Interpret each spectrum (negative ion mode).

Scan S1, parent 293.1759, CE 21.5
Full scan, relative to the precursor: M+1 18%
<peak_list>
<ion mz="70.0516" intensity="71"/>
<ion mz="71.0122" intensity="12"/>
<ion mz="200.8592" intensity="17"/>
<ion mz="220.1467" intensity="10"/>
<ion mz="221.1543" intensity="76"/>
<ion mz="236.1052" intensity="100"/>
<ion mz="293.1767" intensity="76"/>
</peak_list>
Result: C17H25O4-; most likely C17H26O4 as [M-H]-. No structure assigned. (p = 0.95). RT 6.1 min.
Possible structures for C17H26O4 [M-H]- (probability): CC(C)(C)C1=CC(O)(CCC(=O)O)C=C(C(C)(C)C)C1=O 0.35; CCOC(=O)C1=CC(O)(C(C)(C)C)C(=O)C(C(C)(C)C)=C1 0.04; (3,5-ditert-butyl-4-hydroxyphenyl) 3-hydroxypropanoate, CC(C)(C)c1cc(OC(=O)CCO)cc(C(C)(C)C)c1O 0.04; none of these 0.57
Peak assignments: m/z 293.1767 C17H25O4- (precursor); m/z 236.1052 C13H16O4-•; m/z 221.1543 C14H21O2- loss of C3H4O2; m/z 220.1467 C14H20O2-•

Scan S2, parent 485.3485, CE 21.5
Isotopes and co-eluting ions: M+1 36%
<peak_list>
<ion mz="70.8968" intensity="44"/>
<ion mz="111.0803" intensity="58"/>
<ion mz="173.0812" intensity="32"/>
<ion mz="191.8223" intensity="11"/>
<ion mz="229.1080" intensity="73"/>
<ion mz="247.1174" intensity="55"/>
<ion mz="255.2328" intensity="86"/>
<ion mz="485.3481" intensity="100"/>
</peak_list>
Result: Ion formula C27H49O7-; adduct and structure open. (p = 0.99). RT 6.1 min.
Peak assignments: m/z 485.3481 C27H49O7- (precursor); m/z 255.2328 C16H31O2-; m/z 229.1080 C11H17O5-; m/z 173.0812 C8H13O4-

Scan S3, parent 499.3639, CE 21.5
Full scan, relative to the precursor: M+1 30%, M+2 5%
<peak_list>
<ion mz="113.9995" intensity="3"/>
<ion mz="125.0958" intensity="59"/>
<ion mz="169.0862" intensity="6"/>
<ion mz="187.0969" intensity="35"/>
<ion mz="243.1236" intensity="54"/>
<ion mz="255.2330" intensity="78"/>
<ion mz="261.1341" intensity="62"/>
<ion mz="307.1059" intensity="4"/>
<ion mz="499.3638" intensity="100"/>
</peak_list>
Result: Ion formula C28H51O7-; adduct and structure open. (p = 1.00). RT 6.2 min.
Peak assignments: m/z 499.3638 C28H51O7- (precursor); m/z 261.1341 C12H21O6-; m/z 255.2330 C16H31O2-; m/z 243.1236 C12H19O5-; m/z 187.0969 C9H15O4-; m/z 169.0862 C9H13O3-

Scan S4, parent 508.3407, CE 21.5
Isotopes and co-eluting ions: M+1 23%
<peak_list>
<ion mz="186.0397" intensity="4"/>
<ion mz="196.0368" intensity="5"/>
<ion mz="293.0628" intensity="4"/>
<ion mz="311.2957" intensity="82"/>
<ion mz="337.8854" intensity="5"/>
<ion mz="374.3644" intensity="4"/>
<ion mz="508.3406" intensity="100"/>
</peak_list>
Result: Lipid: LPE 20:0 (C25H52NO7P, [M-H]-). RT 6.3 min.
Peak assignments: m/z 508.3406 C25H51NO7P- (precursor); m/z 374.3644 C22H48NO3-; m/z 311.2957 C20H39O2-

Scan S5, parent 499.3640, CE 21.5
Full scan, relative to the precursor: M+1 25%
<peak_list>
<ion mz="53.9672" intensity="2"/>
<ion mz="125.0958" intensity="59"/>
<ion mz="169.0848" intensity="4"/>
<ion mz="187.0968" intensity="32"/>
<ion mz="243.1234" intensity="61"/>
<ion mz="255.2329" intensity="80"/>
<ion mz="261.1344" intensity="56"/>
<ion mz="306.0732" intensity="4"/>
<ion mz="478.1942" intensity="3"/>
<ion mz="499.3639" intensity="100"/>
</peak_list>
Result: Ion formula C28H51O7-; adduct and structure open. (p = 1.00). RT 6.4 min.
Peak assignments: m/z 499.3639 C28H51O7- (precursor); m/z 261.1344 C12H21O6-; m/z 255.2329 C16H31O2-; m/z 243.1234 C12H19O5-; m/z 187.0968 C9H15O4-

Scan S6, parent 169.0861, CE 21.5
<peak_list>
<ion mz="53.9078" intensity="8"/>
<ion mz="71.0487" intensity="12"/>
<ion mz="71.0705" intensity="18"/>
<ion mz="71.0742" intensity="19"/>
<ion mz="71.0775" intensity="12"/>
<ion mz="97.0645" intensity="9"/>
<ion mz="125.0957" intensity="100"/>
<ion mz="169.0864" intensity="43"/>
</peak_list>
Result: No confident match or formula. RT 6.4 min.

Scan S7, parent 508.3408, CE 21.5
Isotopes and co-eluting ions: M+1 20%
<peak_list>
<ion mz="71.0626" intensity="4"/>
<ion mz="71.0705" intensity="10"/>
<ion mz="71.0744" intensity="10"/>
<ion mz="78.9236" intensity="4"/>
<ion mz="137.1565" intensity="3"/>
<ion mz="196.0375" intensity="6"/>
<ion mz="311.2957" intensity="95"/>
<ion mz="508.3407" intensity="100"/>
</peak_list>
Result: [M-H]- of LPE 20:0, C25H52NO7P (rule-based lipid annotation). RT 6.5 min.
Peak assignments: m/z 508.3407 C25H51NO7P- (precursor); m/z 311.2957 C20H39O2-; m/z 196.0375 C5H11NO5P-

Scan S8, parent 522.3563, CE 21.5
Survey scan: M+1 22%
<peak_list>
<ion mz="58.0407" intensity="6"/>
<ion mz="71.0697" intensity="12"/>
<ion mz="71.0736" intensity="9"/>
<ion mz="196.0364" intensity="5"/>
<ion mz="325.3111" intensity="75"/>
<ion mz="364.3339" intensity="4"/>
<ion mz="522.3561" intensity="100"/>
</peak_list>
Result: Level 3: LPE 21:0 | C26H54NO7P | [M-H]-. RT 7.4 min.
Peak assignments: m/z 522.3561 C26H53NO7P- (precursor); m/z 325.3111 C21H41O2-

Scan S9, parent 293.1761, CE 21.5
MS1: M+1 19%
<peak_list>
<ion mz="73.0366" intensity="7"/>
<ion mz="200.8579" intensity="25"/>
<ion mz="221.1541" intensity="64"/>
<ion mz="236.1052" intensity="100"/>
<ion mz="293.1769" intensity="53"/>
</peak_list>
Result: Ion formula C17H25O4-; adduct and structure open. (p = 0.99). RT 7.4 min.
Peak assignments: m/z 293.1769 C17H25O4- (precursor); m/z 236.1052 C13H16O4-•; m/z 221.1541 C14H21O2- loss of C3H4O2

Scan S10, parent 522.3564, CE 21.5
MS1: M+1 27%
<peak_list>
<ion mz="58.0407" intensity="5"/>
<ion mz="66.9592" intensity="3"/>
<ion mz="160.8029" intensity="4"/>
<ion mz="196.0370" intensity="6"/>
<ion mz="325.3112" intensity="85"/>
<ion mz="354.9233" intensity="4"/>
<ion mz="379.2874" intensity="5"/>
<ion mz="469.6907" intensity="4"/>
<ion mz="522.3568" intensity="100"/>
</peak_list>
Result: Level 3: LPE 21:0 | C26H54NO7P | [M-H]-. RT 7.6 min.
Peak assignments: m/z 522.3568 C26H53NO7P- (precursor); m/z 325.3112 C21H41O2-; m/z 196.0370 C5H11NO5P-

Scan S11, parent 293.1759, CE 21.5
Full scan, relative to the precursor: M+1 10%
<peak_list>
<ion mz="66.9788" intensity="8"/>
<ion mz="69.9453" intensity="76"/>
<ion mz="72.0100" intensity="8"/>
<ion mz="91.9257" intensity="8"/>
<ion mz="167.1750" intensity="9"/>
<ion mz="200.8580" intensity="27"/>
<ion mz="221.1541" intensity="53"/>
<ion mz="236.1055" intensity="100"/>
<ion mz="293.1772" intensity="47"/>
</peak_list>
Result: C17H25O4-; most likely C17H26O4 as [M-H]-. No structure assigned. (p = 0.91). RT 7.6 min.
Peak assignments: m/z 293.1772 C17H25O4- (precursor); m/z 236.1055 C13H16O4-•; m/z 221.1541 C14H21O2- loss of C3H4O2

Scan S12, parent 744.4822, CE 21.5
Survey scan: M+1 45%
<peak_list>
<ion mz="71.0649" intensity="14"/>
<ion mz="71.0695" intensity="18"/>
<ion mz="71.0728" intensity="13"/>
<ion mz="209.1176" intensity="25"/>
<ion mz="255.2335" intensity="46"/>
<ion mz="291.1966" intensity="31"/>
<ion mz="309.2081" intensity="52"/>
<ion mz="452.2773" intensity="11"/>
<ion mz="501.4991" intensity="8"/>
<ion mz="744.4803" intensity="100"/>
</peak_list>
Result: Ion formula C39H71NO10P-; adduct and structure open. Likely class: Glycerophospholipids. (p = 0.98). RT 8.1 min.
Peak assignments: m/z 744.4803 C39H71NO10P- (precursor); m/z 452.2773 C21H43NO7P-; m/z 291.1966 C18H27O3-; m/z 255.2335 C16H31O2-; m/z 209.1176 C12H17O3-

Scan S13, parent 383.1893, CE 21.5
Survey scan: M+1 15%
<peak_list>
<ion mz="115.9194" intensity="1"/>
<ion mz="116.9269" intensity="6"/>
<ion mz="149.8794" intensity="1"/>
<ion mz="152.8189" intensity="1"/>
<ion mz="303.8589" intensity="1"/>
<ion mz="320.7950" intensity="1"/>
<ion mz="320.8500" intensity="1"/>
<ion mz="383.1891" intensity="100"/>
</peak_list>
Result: Not annotated. RT 8.1 min.

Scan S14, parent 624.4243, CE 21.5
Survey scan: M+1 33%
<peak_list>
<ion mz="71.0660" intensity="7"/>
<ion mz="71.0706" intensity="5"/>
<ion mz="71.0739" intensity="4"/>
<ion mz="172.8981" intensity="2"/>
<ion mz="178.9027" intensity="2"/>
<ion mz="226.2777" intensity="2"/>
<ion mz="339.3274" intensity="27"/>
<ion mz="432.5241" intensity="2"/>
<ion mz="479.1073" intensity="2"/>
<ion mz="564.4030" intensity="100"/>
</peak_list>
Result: lysophosphatidylcholine; LPC 22:0; C30H62NO7P; [M+HCOO]-. RT 8.2 min.
Peak assignments: m/z 564.4030 C29H59NO7P- loss of C2H4O2; m/z 339.3274 C22H43O2-

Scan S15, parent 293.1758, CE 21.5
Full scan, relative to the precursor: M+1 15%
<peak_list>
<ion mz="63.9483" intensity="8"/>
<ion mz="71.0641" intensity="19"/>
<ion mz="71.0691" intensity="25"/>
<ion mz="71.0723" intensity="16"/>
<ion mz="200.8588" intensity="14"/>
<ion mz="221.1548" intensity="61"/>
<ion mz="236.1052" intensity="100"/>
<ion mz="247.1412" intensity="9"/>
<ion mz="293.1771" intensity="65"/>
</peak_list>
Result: C17H25O4-; most likely C17H26O4 as [M-H]-. No structure assigned. (p = 0.94). RT 8.3 min.
Peak assignments: m/z 293.1771 C17H25O4- (precursor); m/z 236.1052 C13H16O4-•; m/z 221.1548 C14H21O2- loss of C3H4O2

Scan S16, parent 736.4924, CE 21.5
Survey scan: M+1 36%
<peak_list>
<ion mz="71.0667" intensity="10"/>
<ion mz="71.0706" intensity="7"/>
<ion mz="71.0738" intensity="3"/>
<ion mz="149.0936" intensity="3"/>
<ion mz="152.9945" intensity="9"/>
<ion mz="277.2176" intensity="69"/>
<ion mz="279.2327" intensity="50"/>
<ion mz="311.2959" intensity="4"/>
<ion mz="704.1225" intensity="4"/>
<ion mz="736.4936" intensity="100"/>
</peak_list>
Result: C41H71NO8P-; most likely C41H72NO8P as [M-H]-. No structure assigned. Likely class: Glycerophospholipids. (p = 0.97). RT 8.4 min.
Peak assignments: m/z 736.4936 C41H71NO8P- (precursor); m/z 311.2959 C20H39O2-; m/z 279.2327 C18H31O2-; m/z 277.2176 C18H29O2-

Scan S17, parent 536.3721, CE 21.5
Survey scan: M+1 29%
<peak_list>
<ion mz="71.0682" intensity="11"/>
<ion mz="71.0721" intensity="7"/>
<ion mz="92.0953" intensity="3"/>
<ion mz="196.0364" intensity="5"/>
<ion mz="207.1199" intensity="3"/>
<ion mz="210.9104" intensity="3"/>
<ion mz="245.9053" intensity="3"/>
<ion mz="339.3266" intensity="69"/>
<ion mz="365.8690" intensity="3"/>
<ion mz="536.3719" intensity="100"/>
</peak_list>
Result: Fragments are those of a lysophosphatidylethanolamine. Mass fits LPE 22:0, C27H56NO7P, as [M-H]-. RT 8.5 min.
Peak assignments: m/z 536.3719 C27H55NO7P- (precursor); m/z 339.3266 C22H43O2-

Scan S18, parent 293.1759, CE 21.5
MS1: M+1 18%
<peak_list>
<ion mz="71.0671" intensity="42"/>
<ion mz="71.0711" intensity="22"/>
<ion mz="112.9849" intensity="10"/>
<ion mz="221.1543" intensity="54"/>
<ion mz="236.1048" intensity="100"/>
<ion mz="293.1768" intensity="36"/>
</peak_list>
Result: C17H25O4-; most likely C17H26O4 as [M-H]-. No structure assigned. (p = 0.95). RT 8.5 min.
Peak assignments: m/z 293.1768 C17H25O4- (precursor); m/z 236.1048 C13H16O4-•; m/z 221.1543 C14H21O2- loss of C3H4O2

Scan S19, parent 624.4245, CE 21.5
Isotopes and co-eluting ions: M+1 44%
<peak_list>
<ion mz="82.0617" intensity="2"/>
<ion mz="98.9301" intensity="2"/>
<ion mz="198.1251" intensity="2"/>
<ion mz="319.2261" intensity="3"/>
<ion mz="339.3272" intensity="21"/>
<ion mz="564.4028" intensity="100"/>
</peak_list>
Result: Fragments are those of a lysophosphatidylcholine. Mass fits LPC 22:0, C30H62NO7P, as [M+HCOO]-. RT 8.6 min.
Peak assignments: m/z 564.4028 C29H59NO7P- loss of C2H4O2; m/z 339.3272 C22H43O2-

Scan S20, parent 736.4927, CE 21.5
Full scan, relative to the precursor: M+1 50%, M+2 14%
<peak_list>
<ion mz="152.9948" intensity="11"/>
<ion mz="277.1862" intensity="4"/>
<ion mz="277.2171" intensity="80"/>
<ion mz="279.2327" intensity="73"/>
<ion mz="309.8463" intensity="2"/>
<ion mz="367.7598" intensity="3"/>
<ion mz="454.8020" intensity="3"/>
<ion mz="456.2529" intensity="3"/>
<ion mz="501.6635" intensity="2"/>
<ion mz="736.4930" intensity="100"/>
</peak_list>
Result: C41H71NO8P-; most likely C41H72NO8P as [M-H]-. No structure assigned. Likely class: Glycerophospholipids. (p = 0.98). RT 8.6 min.
Peak assignments: m/z 736.4930 C41H71NO8P- (precursor); m/z 279.2327 C18H31O2-; m/z 277.2171 C18H29O2-; m/z 152.9948 C3H6O5P-

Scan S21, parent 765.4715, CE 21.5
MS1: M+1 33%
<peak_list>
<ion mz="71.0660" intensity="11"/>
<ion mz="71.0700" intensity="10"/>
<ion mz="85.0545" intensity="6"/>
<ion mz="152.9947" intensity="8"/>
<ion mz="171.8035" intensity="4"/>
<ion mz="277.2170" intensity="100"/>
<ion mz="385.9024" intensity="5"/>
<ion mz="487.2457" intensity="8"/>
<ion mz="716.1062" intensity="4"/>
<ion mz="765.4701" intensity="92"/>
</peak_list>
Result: Level 3: PG 18:3_18:3 | C42H71O10P | [M-H]-. RT 8.8 min.
Peak assignments: m/z 765.4701 C42H70O10P- (precursor); m/z 487.2457 C24H40O8P-; m/z 277.2170 C18H29O2-

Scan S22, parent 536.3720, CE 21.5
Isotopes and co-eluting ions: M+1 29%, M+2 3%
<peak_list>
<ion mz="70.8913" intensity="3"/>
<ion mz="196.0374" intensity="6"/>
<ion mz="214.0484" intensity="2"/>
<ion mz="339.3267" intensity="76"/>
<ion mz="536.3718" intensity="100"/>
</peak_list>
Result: Fragments are those of a lysophosphatidylethanolamine. Mass fits LPE 22:0, C27H56NO7P, as [M-H]-. RT 8.8 min.
Peak assignments: m/z 536.3718 C27H55NO7P- (precursor); m/z 339.3267 C22H43O2-; m/z 196.0374 C5H11NO5P-

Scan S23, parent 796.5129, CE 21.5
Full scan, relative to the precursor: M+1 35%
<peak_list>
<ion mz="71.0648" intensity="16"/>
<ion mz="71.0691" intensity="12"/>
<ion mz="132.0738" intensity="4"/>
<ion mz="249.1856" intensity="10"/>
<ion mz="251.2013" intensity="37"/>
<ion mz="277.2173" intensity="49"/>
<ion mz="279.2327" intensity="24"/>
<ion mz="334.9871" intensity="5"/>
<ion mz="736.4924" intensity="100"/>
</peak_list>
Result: Level 3: PC 16:2_18:3 | C42H74NO8P | [M+HCOO]-. RT 9.0 min.
Peak assignments: m/z 736.4924 C41H71NO8P- loss of C2H4O2; m/z 279.2327 C18H31O2-; m/z 277.2173 C18H29O2-; m/z 251.2013 C16H27O2-; m/z 249.1856 C16H25O2-

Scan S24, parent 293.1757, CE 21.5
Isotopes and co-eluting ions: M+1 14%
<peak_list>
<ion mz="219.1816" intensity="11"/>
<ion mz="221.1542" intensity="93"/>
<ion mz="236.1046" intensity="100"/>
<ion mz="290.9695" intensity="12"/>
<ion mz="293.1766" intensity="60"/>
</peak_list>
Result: Ion formula C17H25O4-; adduct and structure open. (p = 0.92). RT 9.1 min.
Peak assignments: m/z 293.1766 C17H25O4- (precursor); m/z 236.1046 C13H16O4-•; m/z 221.1542 C14H21O2- loss of C3H4O2

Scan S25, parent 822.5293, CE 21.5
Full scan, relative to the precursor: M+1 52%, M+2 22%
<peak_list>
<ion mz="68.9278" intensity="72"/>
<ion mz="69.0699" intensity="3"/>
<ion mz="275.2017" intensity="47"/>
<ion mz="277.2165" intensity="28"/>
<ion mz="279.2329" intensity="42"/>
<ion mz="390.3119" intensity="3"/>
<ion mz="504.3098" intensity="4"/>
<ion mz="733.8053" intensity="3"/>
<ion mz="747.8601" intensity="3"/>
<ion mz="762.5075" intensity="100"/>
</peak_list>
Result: Level 3: PC 36:6 | C44H76NO8P | [M+HCOO]-. RT 9.2 min.
Peak assignments: m/z 762.5075 C43H73NO8P- loss of C2H4O2; m/z 504.3098 C25H47NO7P-; m/z 279.2329 C18H31O2-; m/z 277.2165 C18H29O2-; m/z 275.2017 C18H27O2-

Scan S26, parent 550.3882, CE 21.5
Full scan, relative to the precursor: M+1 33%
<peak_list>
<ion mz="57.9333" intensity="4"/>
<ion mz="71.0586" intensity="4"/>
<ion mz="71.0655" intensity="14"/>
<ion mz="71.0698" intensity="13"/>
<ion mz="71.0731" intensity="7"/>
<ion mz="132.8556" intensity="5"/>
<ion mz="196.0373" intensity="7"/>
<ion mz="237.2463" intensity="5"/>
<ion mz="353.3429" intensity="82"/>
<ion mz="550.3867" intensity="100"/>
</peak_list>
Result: LPE 23:0, C28H58NO7P, [M-H]-; lysophosphatidylethanolamine by its class-specific fragments. RT 9.2 min.
Peak assignments: m/z 550.3867 C28H57NO7P- (precursor); m/z 353.3429 C23H45O2-; m/z 196.0373 C5H11NO5P-

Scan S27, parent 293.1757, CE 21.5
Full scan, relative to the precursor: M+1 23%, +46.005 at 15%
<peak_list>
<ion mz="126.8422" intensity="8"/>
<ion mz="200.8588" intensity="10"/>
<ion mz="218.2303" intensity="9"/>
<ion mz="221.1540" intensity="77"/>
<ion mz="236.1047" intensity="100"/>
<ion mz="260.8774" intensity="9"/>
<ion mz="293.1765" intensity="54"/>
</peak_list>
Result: C17H25O4-; most likely C17H26O4 as [M-H]-. No structure assigned. (p = 0.98). RT 9.3 min.
Possible structures for C17H26O4 [M-H]- (probability): CC(C)(C)C1=CC(O)(CCC(=O)O)C=C(C(C)(C)C)C1=O 0.36; CCOC(=O)C1=CC(O)(C(C)(C)C)C(=O)C(C(C)(C)C)=C1 0.04; (3,5-ditert-butyl-4-hydroxyphenyl) 3-hydroxypropanoate, CC(C)(C)c1cc(OC(=O)CCO)cc(C(C)(C)C)c1O 0.04; none of these 0.56
Peak assignments: m/z 293.1765 C17H25O4- (precursor); m/z 236.1047 C13H16O4-•; m/z 221.1540 C14H21O2- loss of C3H4O2

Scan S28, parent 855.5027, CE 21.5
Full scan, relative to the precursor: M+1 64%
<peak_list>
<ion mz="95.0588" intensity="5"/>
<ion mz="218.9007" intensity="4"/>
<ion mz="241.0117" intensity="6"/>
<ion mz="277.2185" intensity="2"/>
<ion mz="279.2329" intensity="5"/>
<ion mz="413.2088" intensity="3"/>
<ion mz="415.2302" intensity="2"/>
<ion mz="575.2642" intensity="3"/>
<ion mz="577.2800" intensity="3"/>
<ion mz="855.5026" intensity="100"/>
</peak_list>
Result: [M-H]- of PI 18:2_18:3, C45H77O13P (rule-based lipid annotation). RT 9.3 min.
Peak assignments: m/z 855.5026 C45H76O13P- (precursor); m/z 413.2088 C21H34O6P-; m/z 279.2329 C18H31O2-; m/z 241.0117 C6H10O8P-

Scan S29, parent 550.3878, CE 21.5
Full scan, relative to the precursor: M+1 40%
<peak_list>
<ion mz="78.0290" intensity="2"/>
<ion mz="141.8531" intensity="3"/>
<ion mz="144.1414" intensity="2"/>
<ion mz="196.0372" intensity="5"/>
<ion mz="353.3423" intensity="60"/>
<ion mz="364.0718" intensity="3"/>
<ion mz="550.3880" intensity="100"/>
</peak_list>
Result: Level 3: LPE 23:0 | C28H58NO7P | [M-H]-. RT 9.4 min.
Peak assignments: m/z 550.3880 C28H57NO7P- (precursor); m/z 353.3423 C23H45O2-; m/z 196.0372 C5H11NO5P-

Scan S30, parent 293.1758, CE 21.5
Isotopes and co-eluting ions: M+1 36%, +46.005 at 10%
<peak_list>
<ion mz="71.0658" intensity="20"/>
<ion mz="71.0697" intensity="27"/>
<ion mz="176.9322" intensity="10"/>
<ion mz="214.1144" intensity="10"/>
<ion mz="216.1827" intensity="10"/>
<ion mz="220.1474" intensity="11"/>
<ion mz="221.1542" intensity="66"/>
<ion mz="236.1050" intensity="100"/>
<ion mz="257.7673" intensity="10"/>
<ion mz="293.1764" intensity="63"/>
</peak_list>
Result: C17H25O4-; most likely C17H26O4 as [M-H]-. No structure assigned. (p = 0.93). RT 9.5 min.
Peak assignments: m/z 293.1764 C17H25O4- (precursor); m/z 236.1050 C13H16O4-•; m/z 221.1542 C14H21O2- loss of C3H4O2; m/z 220.1474 C14H20O2-•

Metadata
Organism or sample type: Solanum lycopersicum
Mass spectrometer: Thermo Q Exactive Plus Orbitrap
Study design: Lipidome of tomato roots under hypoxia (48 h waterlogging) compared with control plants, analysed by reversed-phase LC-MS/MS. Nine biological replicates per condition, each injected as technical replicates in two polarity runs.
Sample: strain: Moneymaker; method: C30 reversed phase, negative mode; treatment: control (no waterlogging); material: roots; extract: isopropanol/chloroform/methanol lipid extraction
Dataset: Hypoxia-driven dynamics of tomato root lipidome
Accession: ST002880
